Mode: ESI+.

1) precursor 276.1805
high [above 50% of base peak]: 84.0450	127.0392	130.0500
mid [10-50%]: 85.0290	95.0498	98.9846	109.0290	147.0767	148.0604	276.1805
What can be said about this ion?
acylcarnitine; CAR 6:0;O; C13H25NO5; [M+H]+. RT 32 s.
Peaks:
  84.0450 = C4H6NO+
  85.0290 = C4H5O2+
  95.0498 = C6H7O+
  109.0290 = C6H5O2+
  127.0392 = C6H7O3+
  130.0500 = C5H8NO3+
  148.0604 = C5H10NO4+
  276.1805 = precursor

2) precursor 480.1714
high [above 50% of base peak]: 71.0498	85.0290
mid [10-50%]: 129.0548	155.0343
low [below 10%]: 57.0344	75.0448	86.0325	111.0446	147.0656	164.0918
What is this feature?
C19H30NO13+; most likely C19H26O13 as [M+NH4]+. No structure assigned. RT 70 s.
Peaks:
  57.0344 = C3H5O+
  71.0498 = C4H7O+
  75.0448 = C3H7O2+
  85.0290 = C4H5O2+
  111.0446 = C6H7O2+
  129.0548 = C6H9O3+
  147.0656 = C6H11O4+
  155.0343 = C7H7O4+
  164.0918 = C6H14NO4+

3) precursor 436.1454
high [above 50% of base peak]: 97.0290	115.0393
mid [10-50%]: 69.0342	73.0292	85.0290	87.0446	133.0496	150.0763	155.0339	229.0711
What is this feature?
Ion formula C17H26NO12+; adduct and structure open. RT 122 s.
Peaks:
  69.0342 = C4H5O+
  73.0292 = C3H5O2+
  85.0290 = C4H5O2+
  87.0446 = C4H7O2+
  97.0290 = C5H5O2+
  115.0393 = C5H7O3+
  133.0496 = C5H9O4+
  150.0763 = C5H12NO4+
  155.0339 = C7H7O4+
  229.0711 = C10H13O6+

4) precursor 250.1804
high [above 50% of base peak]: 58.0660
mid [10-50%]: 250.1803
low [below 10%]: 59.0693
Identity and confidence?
Ion formula C15H24NO2+; adduct and structure open. RT 126 s.
Chance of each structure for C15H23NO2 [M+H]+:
  N,O-Desmethyltramadol, CN(C)CC1CCCCC1(O)c1cccc(O)c1 (10%)
  other (90%)
Peaks:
  58.0660 = C3H8N+
  250.1803 = precursor

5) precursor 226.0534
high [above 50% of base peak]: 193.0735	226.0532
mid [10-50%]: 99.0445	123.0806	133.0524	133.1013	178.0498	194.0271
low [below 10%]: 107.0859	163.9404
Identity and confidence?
Level 4: C10H11NO3S | [M+H]+. RT 158 s.
Peaks:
  99.0445 = C5H7O2+
  107.0859 = C8H11+
  123.0806 = C8H11O+
  133.0524 = C8H7NO+•
  178.0498 = C9H8NO3+ loss of CH4S
  193.0735 = C10H11NO3+•
  194.0271 = C9H8NO2S+ loss of CH4O
  226.0532 = precursor

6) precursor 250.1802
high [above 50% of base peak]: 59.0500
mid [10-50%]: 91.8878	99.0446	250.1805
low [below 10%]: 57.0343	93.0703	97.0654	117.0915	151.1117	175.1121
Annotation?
Ion formula C15H24NO2+; adduct and structure open. RT 164 s.
Peaks:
  57.0343 = C3H5O+
  59.0500 = C3H7O+
  93.0703 = C7H9+
  97.0654 = C6H9O+
  99.0446 = C5H7O2+
  117.0915 = C6H13O2+
  151.1117 = C10H15O+ loss of C5H9NO
  175.1121 = C12H15O+ loss of C3H9NO
  250.1805 = precursor

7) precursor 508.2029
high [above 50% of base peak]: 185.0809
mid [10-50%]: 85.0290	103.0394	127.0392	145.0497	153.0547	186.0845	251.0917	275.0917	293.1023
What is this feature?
C21H34NO13+; most likely C21H30O13 as [M+NH4]+. No structure assigned. RT 164 s.
Chance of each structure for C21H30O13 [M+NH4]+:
  COc1cc(OC2OC(COC(=O)CC(C)(O)CC(=O)O)C(O)C(O)C2O)cc(OC)c1OC (in silico) (22%)
  other (78%)
Peaks:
  85.0290 = C4H5O2+
  103.0394 = C4H7O3+
  127.0392 = C6H7O3+
  145.0497 = C6H9O4+
  153.0547 = C8H9O3+
  185.0809 = C9H13O4+
  251.0917 = C13H15O5+
  275.0917 = C15H15O5+

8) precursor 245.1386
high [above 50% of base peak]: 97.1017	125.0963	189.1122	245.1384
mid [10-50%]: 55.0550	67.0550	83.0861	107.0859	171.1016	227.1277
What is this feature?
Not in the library, but it fragments like Azelaic acid (O=C(O)CCCCCCCC(=O)O) offset by +56.0262 = +C3H4O. That gives C12H20O5 ([M+H]+). The link is tentative. RT 176 s.
Peaks:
  55.0550 = C4H7+
  67.0550 = C5H7+
  83.0861 = C6H11+
  97.1017 = C7H13+
  107.0859 = C8H11+
  125.0963 = C8H13O+
  171.1016 = C9H15O3+ loss of C3H6O2
  189.1122 = C9H17O4+ loss of C3H4O
  227.1277 = C12H19O4+ loss of H2O
  245.1384 = precursor

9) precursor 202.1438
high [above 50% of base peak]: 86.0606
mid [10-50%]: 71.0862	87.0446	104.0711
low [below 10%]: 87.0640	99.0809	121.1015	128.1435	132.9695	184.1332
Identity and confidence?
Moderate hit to GABA-C6:0, CCCCCC(=O)NCCCC(=O)O; C10H19NO3 as [M+H]+. The formula is firmer than the structure. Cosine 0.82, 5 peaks. RT 176 s.
Peaks:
  86.0606 = C4H8NO+
  87.0446 = C4H7O2+
  99.0809 = C6H11O+
  104.0711 = C4H10NO2+ loss of C6H10O

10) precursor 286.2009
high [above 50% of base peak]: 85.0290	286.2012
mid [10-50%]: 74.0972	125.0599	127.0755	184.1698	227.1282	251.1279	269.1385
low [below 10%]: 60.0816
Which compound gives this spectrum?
Level 3: CAR 8:1 | C15H27NO4 | [M+H]+. RT 187 s.
Peaks:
  60.0816 = C3H10N+
  74.0972 = C4H12N+
  85.0290 = C4H5O2+
  125.0599 = C7H9O2+
  127.0755 = C7H11O2+
  184.1698 = C11H22NO+
  227.1282 = C12H19O4+ loss of C3H9N
  286.2012 = precursor

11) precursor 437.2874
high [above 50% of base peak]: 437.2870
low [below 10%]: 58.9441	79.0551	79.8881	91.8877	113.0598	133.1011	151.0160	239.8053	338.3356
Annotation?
No confident match or formula. RT 218 s.

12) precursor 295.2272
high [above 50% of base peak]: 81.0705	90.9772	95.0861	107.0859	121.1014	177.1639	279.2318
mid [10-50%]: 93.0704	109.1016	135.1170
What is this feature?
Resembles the [M+H-H2O]+ spectrum of FA 18:2;O (m/z 279.2319); the precursor differs by +O. That gives C18H31O3+. The formula is firmer than the structure. RT 269 s.
Peaks:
  81.0705 = C6H9+
  93.0704 = C7H9+
  95.0861 = C7H11+
  107.0859 = C8H11+
  109.1016 = C8H13+
  121.1014 = C9H13+
  135.1170 = C10H15+

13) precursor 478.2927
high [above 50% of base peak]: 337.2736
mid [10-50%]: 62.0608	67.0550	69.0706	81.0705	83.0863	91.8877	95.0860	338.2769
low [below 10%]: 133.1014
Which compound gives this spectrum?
lysophosphatidylethanolamine; LPE 18:2; C23H44NO7P; [M+H]+. RT 305 s.
Peaks:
  62.0608 = C2H8NO+
  67.0550 = C5H7+
  69.0706 = C5H9+
  81.0705 = C6H9+
  83.0863 = C6H11+
  95.0860 = C7H11+
  133.1014 = C10H13+

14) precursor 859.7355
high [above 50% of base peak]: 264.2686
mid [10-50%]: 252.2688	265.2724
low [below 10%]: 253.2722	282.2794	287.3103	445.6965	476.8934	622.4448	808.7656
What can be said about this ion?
Unassigned. RT 445 s.

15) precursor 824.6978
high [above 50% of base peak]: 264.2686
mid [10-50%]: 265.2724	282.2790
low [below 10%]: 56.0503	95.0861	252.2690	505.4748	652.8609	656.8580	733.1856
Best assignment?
Lipid: HexCer 18:1;O2/25:1 (C49H93NO8, [M+H]+). RT 488 s.
Peaks:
  252.2690 = C17H34N+
  264.2686 = C18H34N+

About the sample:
Species: Homo sapiens
Mass spectrometer: Q Exactive
Study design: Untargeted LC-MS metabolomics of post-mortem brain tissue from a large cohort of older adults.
Material: brain tissue
Title: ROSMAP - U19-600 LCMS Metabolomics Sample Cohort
